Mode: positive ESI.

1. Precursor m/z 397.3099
55.0541[420] C4H7+
57.0697[214] C4H9+
69.0694[999] C5H9+
70.0728[122]
84.0877[147]
105.0690[167] C8H9+
109.0994[125]
119.0856[186] C9H11+
133.1016[125]
147.1153[222] C11H15+
ID: Ion formula C27H41O2+; adduct and structure open. RT = 5.5 min.
Possible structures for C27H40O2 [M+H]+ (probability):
- 0.15 CC(C)CCCC(C)C1CCC2C3C=CC4=CC(=O)C5OC5C4(C)C3CCC12C
- 0.04 CC1CCC(c2ccc(OC(=O)C3CCC(C4CCC(C)CC4)CC3)cc2)CC1
- 0.81 none of these

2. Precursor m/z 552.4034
55.0541[68] C4H7+
56.0496[74] C3H6N+
57.0689[87] C4H9+
60.0808[291] C3H10N+
71.0735[82]
71.0863[72]
86.0960[999] C5H12N+
104.1064[547] C5H14NO+
124.9990[385] C2H6O4P+
184.0721[421] C5H15NO4P+
ID: Level 3: LPC 20:0 | C28H58NO7P | [M+H]+. RT = 5.5 min

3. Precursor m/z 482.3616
56.0489[24]
60.0807[60] C3H10N+
86.0964[73] C5H12N+
104.1066[999] C5H14NO+
105.1102[125]
133.0852[46]
184.0719[85] C5H15NO4P+
270.2752[24]
468.3586[25]
482.3600[545] C24H53NO6P+ (precursor)
ID: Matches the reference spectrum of LPC O-16:0: C24H52NO6P, ion [M+H]+. (ether lysophosphatidylcholine). RT = 5.5 min

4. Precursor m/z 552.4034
60.0798[66] C3H10N+
69.0706[54]
86.0964[463] C5H12N+
104.1063[882] C5H14NO+
105.1098[56]
124.9999[185] C2H6O4P+
184.0726[999] C5H15NO4P+
185.0743[89]
465.3546[56]
474.2015[52]
ID: Level 3: LPC 20:0 | C28H58NO7P | [M+H]+. RT = 5.5 min

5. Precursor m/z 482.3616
60.0810[30] C3H10N+
86.0944[47]
89.0591[36]
104.1064[999] C5H14NO+
105.1092[35]
124.9987[24] C2H6O4P+
184.0742[56]
201.0478[22]
283.1703[32]
482.3589[395] C24H53NO6P+ (precursor)
ID: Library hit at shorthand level: LPC O-16:0 | C24H52NO6P | [M+H]+. Belongs to ether lysophosphatidylcholine. RT = 5.5 min

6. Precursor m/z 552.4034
57.0702[75] C4H9+
60.0437[64] C2H6NO+
86.0962[374] C5H12N+
87.0438[72] C4H7O2+
104.1067[740] C5H14NO+
124.9988[205] C2H6O4P+
126.0304[68] C2H9NO3P+
184.0733[999] C5H15NO4P+
258.0472[66]
465.3557[104]
ID: [M+H]+ of LPC 20:0, C28H58NO7P (rule-based lipid annotation). RT = 5.6 min

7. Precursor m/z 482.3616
71.0864[27]
86.0965[73] C5H12N+
89.0590[57]
104.1068[999] C5H14NO+
105.1102[87]
106.1105[22]
133.0854[34]
184.0725[98] C5H15NO4P+
283.1736[35]
482.3599[429] C24H53NO6P+ (precursor)
ID: C24H52NO6P, seen as [M+H]+: LPC O-16:0. Could also be PC O-16:0. (ether lysophosphatidylcholine). RT = 5.6 min

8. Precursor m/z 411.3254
69.0698[851] C5H9+
81.0678[422]
109.1003[511] C8H13+
119.0851[652] C9H11+
121.1002[340] C9H13+
149.1321[418] C11H17+
171.1135[325]
191.1040[362]
223.1474[359] C17H19+
411.3249[999] C28H43O2+ (precursor)
ID: Ion formula C28H43O2+; adduct and structure open. RT = 5.6 min

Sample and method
Sample origin: Tunicata
Mass spectrometer: 6545 Q-TOF LC/MS
Preparation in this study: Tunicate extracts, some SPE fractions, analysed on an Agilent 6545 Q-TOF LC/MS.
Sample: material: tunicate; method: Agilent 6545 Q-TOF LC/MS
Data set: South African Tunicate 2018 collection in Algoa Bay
